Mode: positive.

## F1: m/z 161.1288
peakList = [(59.0514,6),(62.0247,2),(70.0661,5,"C4H8N+ loss of C3H9NO2"),(84.0815,9,"C5H10N+ loss of C2H7NO2"),(85.0890,26),(100.1123,18,"C6H14N+ loss of CH3NO2"),(102.0552,100,"C4H8NO2+ loss of C3H9N"),(103.0585,6),(118.1228,5,"C6H16NO+ loss of HNCO"),(161.1290,3,"C7H17N2O2+ (precursor)")]
The ion is C7H17N2O2+. Confidence 1.00. Eluted at 15 s.

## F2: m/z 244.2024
peakList = [(72.0814,4,"C4H10N+"),(84.0823,7,"C5H10N+"),(86.0599,15,"C4H8NO+"),(96.0806,5,"C6H10N+"),(100.0763,100,"C5H10NO+"),(102.0940,5),(114.0914,98,"C6H12NO+"),(115.0934,6),(128.1074,16,"C7H14NO+"),(137.0647,5),(147.0815,5),(151.0788,5),(152.0718,6),(166.0973,51),(167.1019,8),(171.1488,8,"C9H19N2O+ loss of C3H7NO"),(196.1097,13),(212.1021,36),(213.1043,7),(227.1755,11,"C12H23N2O2+ loss of NH3"),(242.1129,11),(244.2020,40,"C12H26N3O2+ (precursor)")]
The ion is C12H26N3O2+. Confidence 0.99. Eluted at 24 s.

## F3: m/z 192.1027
peakList = [(79.0555,7,"C6H7+"),(106.0656,4,"C7H8N+ loss of C4H6O2"),(107.0493,24,"C7H7O+ loss of C4H7NO"),(107.0745,5),(108.0805,17,"C7H10N+ loss of C4H4O2"),(120.0793,5,"C8H10N+ loss of C3H4O2"),(122.0630,8),(131.0706,4),(132.0824,8,"C9H10N+ loss of C2H4O2"),(134.0599,35,"C8H8NO+ loss of C3H6O"),(135.0440,24,"C8H7O2+ loss of C3H7N"),(139.0654,5),(149.0837,8),(150.0913,54,"C9H12NO+ loss of C2H2O"),(164.0706,4,"C9H10NO2+ loss of C2H4"),(174.0921,6,"C11H12NO+ loss of H2O"),(181.0741,17),(192.1020,100,"C11H14NO2+ (precursor)")]
The ion is C11H14NO2+. Confidence 1.00. Eluted at 162 s.

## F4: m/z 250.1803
peakList = [(79.0561,4),(105.0701,13,"C8H9+"),(107.0495,100,"C7H7O+"),(107.0868,4),(108.0525,9),(119.0493,4,"C8H7O+"),(121.0630,8),(123.0824,6),(130.0683,5),(131.0492,5),(133.0641,91,"C9H9O+"),(134.0663,8),(135.0705,8),(144.0546,4),(145.0650,23),(146.0704,8),(149.0849,5),(159.0809,38),(160.0863,6),(199.1121,4),(201.1263,23,"C14H17O+ loss of CH7NO"),(232.1689,4)]
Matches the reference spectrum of N,O-Didesvenlafaxine. Formula C15H23NO2, ion [M+H]+, structure OC1(C(CNC)c2ccc(O)cc2)CCCCC1. Eluted at 196 s.

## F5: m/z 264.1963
peakList = [(58.0670,4),(79.0546,3),(81.0705,5,"C6H9+"),(105.0710,7,"C8H9+"),(107.0490,100,"C7H7O+"),(108.0517,6),(117.0695,3),(121.0643,5,"C8H9O+"),(131.0495,3),(133.0650,75,"C9H9O+"),(134.0692,5),(135.0769,2),(144.0594,4),(145.0660,21,"C10H9O+"),(147.0785,4),(149.0866,3),(159.0805,35),(160.0831,3),(163.1006,6),(164.1069,5,"C10H14NO+"),(201.1280,12,"C14H17O+ loss of C2H9NO"),(246.1874,9,"C16H24NO+ loss of H2O")]
The ion is C16H26NO2+. Confidence 1.00. Eluted at 201 s.

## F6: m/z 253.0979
peakList = [(165.0690,3,"C13H9+ loss of C2H4N2O2"),(167.0732,9),(180.0808,4,"C13H10N+ loss of C2H3NO2"),(181.0884,3),(182.0962,9,"C13H12N+ loss of C2HNO2"),(192.0800,3,"C14H10N+ loss of CH3NO2"),(195.0684,10),(208.0756,47,"C14H10NO+ loss of CH3NO"),(209.0811,15),(210.0917,100,"C14H12NO+ loss of HNCO"),(211.0947,14),(253.0961,3,"C15H13N2O2+ (precursor)")]
[M+H]+ of 2-Hydroxycarbamazepine (C15H12N2O2); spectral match. c1ccc2c(c1)C=Cc1cc(O)ccc1N2C(N)=O The spectrum does not separate it from 3-Hydroxycarbamazepine (NC(=O)N1c2ccccc2C=Cc2ccc(O)cc21). Eluted at 204 s.

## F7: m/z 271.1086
peakList = [(165.0701,3),(167.0735,4),(180.0808,2),(182.0967,7,"C13H12N+ loss of C2H3NO3"),(195.0677,4),(208.0760,33,"C14H10NO+ loss of CH5NO2"),(209.0824,13),(210.0914,100,"C14H12NO+ loss of CH3NO2"),(211.0942,12),(253.0968,6,"C15H13N2O2+ loss of H2O")]
Ion C15H15N2O3+, likely [M+H]+ of C15H14N2O3; structure open. Confidence 0.99. Eluted at 204 s.
Ranked candidates for C15H14N2O3 [M+H]+: 10,11-Dihydro-10,11-dihydroxycarbamazepine, NC(=O)N1c2ccccc2C(O)C(O)c2ccccc21, p=0.11; not listed, p=0.89

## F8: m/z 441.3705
peakList = [(95.0851,100,"C7H11+"),(107.0855,44,"C8H11+"),(109.1002,60,"C8H13+"),(111.0792,31,"C7H11O+"),(119.0844,43,"C9H11+"),(121.0998,33,"C9H13+"),(123.0417,59),(123.0809,31,"C8H11O+"),(133.1002,37,"C10H13+"),(135.1162,68,"C10H15+"),(137.0561,26),(147.1166,39,"C11H15+"),(149.1308,41),(161.1303,36),(189.1637,29,"C14H21+"),(197.0785,28),(203.1790,44,"C15H23+"),(209.0779,27),(229.1933,54,"C17H25+"),(247.2052,47,"C17H27O+"),(255.1180,31),(423.3597,29,"C30H47O+ loss of H2O")]
The ion is C30H49O2+. Confidence 0.99. Eluted at 451 s.

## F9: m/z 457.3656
peakList = [(107.0860,30,"C8H11+"),(109.1017,36,"C8H13+"),(119.0842,41,"C9H11+"),(121.1008,38,"C9H13+"),(123.0800,35,"C8H11O+"),(123.1152,33,"C9H15+"),(133.1018,48,"C10H13+"),(147.1164,33,"C11H15+"),(149.1310,34,"C11H17+"),(159.1171,32,"C12H15+"),(161.1319,51,"C12H17+"),(173.1331,43,"C13H17+"),(175.1460,50),(177.1656,32,"C13H21+"),(181.0830,37),(187.1477,47,"C14H19+"),(189.1618,38),(201.1612,50),(203.1793,53,"C15H23+"),(215.1790,57,"C16H23+"),(421.3451,100,"C30H45O+ loss of 2 H2O"),(457.3652,40,"C30H49O3+ (precursor)")]
Ion C30H49O3+, likely [M+H]+ of C30H48O3; structure open. Confidence 0.75. Eluted at 453 s.

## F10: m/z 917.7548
peakList = [(149.1319,6,"C11H17+"),(163.1479,10,"C12H19+"),(189.1634,9,"C14H21+"),(191.1777,7,"C14H23+"),(193.1584,7,"C13H21O+"),(195.1741,7,"C13H23O+"),(201.1624,6,"C15H21+"),(203.1795,17,"C15H23+"),(207.1741,12,"C14H23O+"),(215.1783,9,"C16H23+"),(217.1942,14,"C16H25+"),(219.1729,12,"C15H23O+"),(221.1890,18,"C15H25O+"),(229.1955,7,"C17H25+"),(233.1902,12,"C16H25O+"),(247.2039,16,"C17H27O+"),(383.3305,9,"C27H43O+"),(405.3490,7,"C30H45+"),(423.3606,76,"C30H47O+"),(424.3638,25),(441.3707,100,"C30H49O2+"),(442.3739,36)]
The ion is C60H101O6+. Class: Prenol lipids. Confidence 0.97. Eluted at 464 s.

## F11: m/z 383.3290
peakList = [(93.0699,22,"C7H9+"),(95.0848,44,"C7H11+"),(107.0855,24,"C8H11+"),(109.1016,24,"C8H13+"),(119.0851,30,"C9H11+"),(121.1003,30,"C9H13+"),(131.0853,22,"C10H11+"),(133.0986,21),(135.1165,36,"C10H15+"),(147.1171,22,"C11H15+"),(149.1311,29,"C11H17+"),(159.1164,21,"C12H15+"),(161.1321,37,"C12H17+"),(163.1478,100,"C12H19+"),(175.1482,40,"C13H19+"),(177.1622,27,"C13H21+"),(187.1480,26,"C14H19+"),(189.1626,32,"C14H21+"),(201.1633,33,"C15H21+"),(215.1787,29,"C16H23+"),(365.3189,24,"C27H41+ loss of H2O"),(383.3294,26,"C27H43O+ (precursor)")]
The ion is C27H43O+. Confidence 1.00. Eluted at 465 s.

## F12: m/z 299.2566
peakList = [(71.0863,34,"C5H11+"),(81.0698,91,"C6H9+"),(83.0858,27,"C6H11+"),(93.0693,15,"C7H9+"),(95.0856,54,"C7H11+"),(97.0636,16,"C6H9O+"),(97.1014,31,"C7H13+"),(105.0685,25,"C8H9+"),(107.0852,49,"C8H11+"),(109.1004,60,"C8H13+"),(119.0860,17,"C9H11+"),(121.1024,23,"C9H13+"),(123.0805,19,"C8H11O+"),(123.1166,70,"C9H15+"),(133.1004,31,"C10H13+"),(137.0958,15,"C9H13O+"),(141.1263,100,"C9H17O+"),(147.1172,27,"C11H15+"),(149.1306,19),(161.1317,17,"C12H17+"),(175.1489,17),(253.2519,16,"C17H33O+ loss of CH2O2")]
The ion is C18H35O3+. Confidence 1.00. Eluted at 465 s.

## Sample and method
Sample origin: Homo sapiens
Instrument: maXis
This injection: method: C18 RP-UHPLC, positive ESI, Bruker maXis Impact HD; material: feces (swab extract); extract: 90% ethanol, resuspended in 50% methanol
Project: feeding study
Tags: human, fecal, swab wash test
